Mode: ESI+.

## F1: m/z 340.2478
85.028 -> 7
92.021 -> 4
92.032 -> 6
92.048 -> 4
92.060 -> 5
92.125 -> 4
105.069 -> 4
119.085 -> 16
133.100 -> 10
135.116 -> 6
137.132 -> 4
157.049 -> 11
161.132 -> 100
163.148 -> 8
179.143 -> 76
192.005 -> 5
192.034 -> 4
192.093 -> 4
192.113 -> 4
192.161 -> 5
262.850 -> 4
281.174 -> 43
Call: Ion formula C19H34NO4+; adduct and structure open. Estimated probability 1.00. RT 8.6 min.

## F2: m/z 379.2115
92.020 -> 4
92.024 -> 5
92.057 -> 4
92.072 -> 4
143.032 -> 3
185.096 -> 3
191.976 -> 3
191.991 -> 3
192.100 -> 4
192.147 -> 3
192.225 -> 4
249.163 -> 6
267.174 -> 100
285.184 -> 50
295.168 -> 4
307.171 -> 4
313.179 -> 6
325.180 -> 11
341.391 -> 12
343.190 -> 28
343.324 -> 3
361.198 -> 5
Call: Likely formula C21H30O6 ([M+H]+, ion C21H31O6+). Estimated probability 0.95. RT 6.4 min.
Candidates for C21H30O6 [M+H]+, with the chance of each: 6-beta-Hydroxycortisol, CC12CCC(=O)C=C1C(O)CC1C2C(O)CC2(C)C1CCC2(O)C(=O)CO (24%); 18-hydroxycortisol, CC12CCC(=O)C=C1CCC1C2C(O)CC2(CO)C1CCC2(O)C(=O)CO (17%); CC12C=CC(=O)CC1(O)CCC1C2C(O)CC2(C)C1CCC2(O)C(=O)CO (8%); CC12CCC(=O)C=C1CC(O)C1C2C(O)CC2(C)C1CCC2(O)C(=O)CO (7%); CC12CCC(=O)C=C1CCC1C2C(O)CC2(C)C1CCC2(O)C(=O)C(O)O (5%); something else (39%)

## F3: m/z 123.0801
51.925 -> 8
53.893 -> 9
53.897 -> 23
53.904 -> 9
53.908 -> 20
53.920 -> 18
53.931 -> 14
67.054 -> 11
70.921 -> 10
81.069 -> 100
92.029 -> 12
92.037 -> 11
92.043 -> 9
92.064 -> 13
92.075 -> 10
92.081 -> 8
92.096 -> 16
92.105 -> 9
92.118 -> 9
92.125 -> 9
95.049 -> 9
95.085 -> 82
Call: Ion formula C8H11O+; adduct and structure open. Estimated probability 0.98. RT 5.9 min.

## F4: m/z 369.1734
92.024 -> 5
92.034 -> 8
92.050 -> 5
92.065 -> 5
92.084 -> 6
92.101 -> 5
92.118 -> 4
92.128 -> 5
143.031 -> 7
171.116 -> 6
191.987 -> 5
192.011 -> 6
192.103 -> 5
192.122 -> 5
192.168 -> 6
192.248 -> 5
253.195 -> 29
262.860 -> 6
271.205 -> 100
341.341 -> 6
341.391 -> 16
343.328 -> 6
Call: No confident match or formula. RT 8.1 min.

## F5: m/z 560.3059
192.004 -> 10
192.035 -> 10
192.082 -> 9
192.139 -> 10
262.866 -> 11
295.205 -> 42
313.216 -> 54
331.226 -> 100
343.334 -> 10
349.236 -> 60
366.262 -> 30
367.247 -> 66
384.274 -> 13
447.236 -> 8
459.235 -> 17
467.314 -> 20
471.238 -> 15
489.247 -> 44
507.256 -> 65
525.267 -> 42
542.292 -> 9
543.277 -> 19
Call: Ion formula C27H46NO11+; adduct and structure open. Estimated probability 1.00. RT 6.8 min.

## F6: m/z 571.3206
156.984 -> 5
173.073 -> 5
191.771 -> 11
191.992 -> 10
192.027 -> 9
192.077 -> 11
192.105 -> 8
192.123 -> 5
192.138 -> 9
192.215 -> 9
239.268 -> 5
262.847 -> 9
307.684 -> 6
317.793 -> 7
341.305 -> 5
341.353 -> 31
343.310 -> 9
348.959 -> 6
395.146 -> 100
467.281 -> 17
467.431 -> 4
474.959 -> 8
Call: Not annotated. RT 8.3 min.

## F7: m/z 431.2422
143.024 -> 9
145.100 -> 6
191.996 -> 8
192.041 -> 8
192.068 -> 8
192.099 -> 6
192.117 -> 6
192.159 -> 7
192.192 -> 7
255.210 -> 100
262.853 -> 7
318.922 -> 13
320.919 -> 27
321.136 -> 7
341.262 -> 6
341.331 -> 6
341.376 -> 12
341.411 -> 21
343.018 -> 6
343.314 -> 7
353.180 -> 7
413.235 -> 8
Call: Ion formula C25H35O6+; adduct and structure open. Estimated probability 0.92. RT 8.1 min.

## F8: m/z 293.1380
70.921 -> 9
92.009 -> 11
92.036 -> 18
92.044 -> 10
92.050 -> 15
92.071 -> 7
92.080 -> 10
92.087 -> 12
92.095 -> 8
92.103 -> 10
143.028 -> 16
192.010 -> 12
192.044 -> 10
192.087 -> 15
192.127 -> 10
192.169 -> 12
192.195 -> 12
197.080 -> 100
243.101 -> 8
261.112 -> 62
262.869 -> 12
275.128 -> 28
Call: Ion formula C16H21O5+; adduct and structure open. Estimated probability 0.92. RT 6.5 min.

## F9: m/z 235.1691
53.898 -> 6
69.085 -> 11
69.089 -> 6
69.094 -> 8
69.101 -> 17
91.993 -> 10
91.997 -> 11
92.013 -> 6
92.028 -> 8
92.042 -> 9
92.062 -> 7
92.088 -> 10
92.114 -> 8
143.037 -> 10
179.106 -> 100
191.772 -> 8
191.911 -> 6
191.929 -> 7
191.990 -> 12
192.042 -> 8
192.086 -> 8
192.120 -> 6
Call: Ion formula C15H23O2+; adduct and structure open. Estimated probability 0.91. RT 9.6 min.

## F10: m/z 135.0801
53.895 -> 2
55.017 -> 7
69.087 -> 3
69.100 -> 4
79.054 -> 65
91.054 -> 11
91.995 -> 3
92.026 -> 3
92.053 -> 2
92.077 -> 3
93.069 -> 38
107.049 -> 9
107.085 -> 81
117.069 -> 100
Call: Ion formula C9H11O+; adduct and structure open. Estimated probability 1.00. RT 6.2 min.

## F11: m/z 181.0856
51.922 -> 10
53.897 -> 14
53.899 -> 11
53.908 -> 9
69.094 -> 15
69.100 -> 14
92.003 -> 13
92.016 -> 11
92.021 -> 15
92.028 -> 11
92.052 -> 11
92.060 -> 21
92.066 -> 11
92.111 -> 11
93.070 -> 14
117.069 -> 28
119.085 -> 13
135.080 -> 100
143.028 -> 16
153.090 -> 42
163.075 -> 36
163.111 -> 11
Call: Ion formula C10H13O3+; adduct and structure open. Estimated probability 1.00. RT 6.2 min.

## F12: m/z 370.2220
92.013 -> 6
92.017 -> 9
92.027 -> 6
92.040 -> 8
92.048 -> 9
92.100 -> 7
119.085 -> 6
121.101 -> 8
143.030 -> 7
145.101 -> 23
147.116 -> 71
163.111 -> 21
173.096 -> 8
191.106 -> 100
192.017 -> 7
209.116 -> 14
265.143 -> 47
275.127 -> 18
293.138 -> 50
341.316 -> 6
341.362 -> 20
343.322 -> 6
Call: Ion formula C19H32NO6+; adduct and structure open. Estimated probability 0.91. RT 6.3 min.

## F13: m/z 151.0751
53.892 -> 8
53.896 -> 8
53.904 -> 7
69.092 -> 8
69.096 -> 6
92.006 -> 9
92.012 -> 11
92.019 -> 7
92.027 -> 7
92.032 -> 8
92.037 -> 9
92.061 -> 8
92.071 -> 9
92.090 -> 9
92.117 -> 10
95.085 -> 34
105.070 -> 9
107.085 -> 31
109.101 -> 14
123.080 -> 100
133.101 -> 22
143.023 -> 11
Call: Ion formula C9H11O2+; adduct and structure open. Estimated probability 0.99. RT 6.7 min.
Candidates for C9H10O2 [M+H]+, with the chance of each: 2-Ethyl-4-(2-furanyl)-2-propenal, CCC(C=O)=Cc1ccco1 (7%); 3,3-dimethyl-6-oxocyclohexa-1,4-diene-1-carbaldehyde, CC1(C)C=CC(=O)C(C=O)=C1 (5%); 3-methylcyclohexa-3,5-diene-1,2-dicarbaldehyde, CC1=CC=CC(C=O)C1C=O (3%); something else (85%)

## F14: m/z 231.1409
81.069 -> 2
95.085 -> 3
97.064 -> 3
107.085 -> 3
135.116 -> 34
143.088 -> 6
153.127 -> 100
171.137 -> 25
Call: Ion formula C12H23O2S+; adduct and structure open. Estimated probability 0.99. RT 7.6 min.

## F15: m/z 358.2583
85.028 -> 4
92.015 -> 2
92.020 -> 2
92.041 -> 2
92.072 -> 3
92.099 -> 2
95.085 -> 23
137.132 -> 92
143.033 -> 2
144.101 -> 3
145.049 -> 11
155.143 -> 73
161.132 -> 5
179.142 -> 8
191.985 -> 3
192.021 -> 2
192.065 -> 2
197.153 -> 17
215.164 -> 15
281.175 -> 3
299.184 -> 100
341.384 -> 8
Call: Ion formula C19H36NO5+; adduct and structure open. Estimated probability 0.99. RT 8.1 min.

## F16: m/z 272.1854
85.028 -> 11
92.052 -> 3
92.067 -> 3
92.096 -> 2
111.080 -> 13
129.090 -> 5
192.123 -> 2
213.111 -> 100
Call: Ion formula C14H26NO4+; adduct and structure open. Estimated probability 1.00. RT 6.0 min.

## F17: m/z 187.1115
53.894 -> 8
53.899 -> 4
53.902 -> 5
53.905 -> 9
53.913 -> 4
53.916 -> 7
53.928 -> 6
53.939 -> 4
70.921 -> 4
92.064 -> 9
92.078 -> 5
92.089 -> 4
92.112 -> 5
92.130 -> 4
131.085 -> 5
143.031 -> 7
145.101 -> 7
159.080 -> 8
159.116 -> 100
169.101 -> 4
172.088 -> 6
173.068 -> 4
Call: Ion formula C13H15O+; adduct and structure open. Estimated probability 0.98. RT 7.4 min.

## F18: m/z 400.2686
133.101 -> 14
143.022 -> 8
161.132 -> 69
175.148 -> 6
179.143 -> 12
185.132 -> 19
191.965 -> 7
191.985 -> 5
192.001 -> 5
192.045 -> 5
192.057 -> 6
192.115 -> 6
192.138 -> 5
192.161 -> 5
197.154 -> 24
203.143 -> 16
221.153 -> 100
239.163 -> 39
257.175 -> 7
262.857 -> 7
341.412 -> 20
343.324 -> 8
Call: Ion formula C21H38NO6+; adduct and structure open. Estimated probability 1.00. RT 6.9 min.

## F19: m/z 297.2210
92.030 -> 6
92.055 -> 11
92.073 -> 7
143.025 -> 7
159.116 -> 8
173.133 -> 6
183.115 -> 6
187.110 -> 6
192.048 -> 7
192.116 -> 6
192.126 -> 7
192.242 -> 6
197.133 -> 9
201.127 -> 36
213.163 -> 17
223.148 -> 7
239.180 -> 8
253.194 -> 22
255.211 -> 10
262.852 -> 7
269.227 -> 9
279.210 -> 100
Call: Ion formula C21H29O+; adduct and structure open. Estimated probability 0.97. RT 7.2 min.

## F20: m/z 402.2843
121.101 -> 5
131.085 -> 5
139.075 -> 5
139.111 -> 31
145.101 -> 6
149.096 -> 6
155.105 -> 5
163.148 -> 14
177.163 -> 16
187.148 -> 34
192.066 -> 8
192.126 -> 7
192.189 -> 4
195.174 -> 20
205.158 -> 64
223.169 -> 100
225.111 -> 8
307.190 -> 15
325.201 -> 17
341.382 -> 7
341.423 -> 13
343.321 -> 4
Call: Ion formula C21H40NO6+; adduct and structure open. Estimated probability 0.96. RT 6.9 min.

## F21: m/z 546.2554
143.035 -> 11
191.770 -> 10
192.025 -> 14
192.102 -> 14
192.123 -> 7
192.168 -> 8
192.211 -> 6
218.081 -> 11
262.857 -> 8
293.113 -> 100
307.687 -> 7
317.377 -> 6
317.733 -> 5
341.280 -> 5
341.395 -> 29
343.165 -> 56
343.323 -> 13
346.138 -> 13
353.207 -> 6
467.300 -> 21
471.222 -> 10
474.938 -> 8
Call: Unassigned. RT 6.1 min.

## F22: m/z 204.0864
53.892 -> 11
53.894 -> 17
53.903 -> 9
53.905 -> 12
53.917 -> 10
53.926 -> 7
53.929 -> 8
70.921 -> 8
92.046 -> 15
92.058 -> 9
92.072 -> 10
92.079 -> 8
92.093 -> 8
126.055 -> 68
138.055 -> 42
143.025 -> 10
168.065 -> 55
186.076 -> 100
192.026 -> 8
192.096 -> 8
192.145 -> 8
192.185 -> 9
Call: Ion formula C8H14NO5+; adduct and structure open. Estimated probability 1.00. RT 8.2 min.

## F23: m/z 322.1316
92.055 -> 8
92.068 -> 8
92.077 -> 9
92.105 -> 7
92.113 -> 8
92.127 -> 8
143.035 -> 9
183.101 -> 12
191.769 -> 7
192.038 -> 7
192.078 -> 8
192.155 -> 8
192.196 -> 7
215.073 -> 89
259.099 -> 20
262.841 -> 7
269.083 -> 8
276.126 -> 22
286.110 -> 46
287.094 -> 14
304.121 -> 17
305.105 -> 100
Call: Likely formula C13H23NO6S ([M+H]+, ion C13H24NO6S+). Likely class: Carboxylic acids and derivatives. Estimated probability 0.94. RT 5.1 min.

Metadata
Species: Homo sapiens
Acquired on: LTQ Orbitrap
Time: 120 min
Material: urine
Method: positive ionization, DDA, LTQ Orbitrap
Treatment: blueberry (Vaccinium corymbosum) supplement
Project: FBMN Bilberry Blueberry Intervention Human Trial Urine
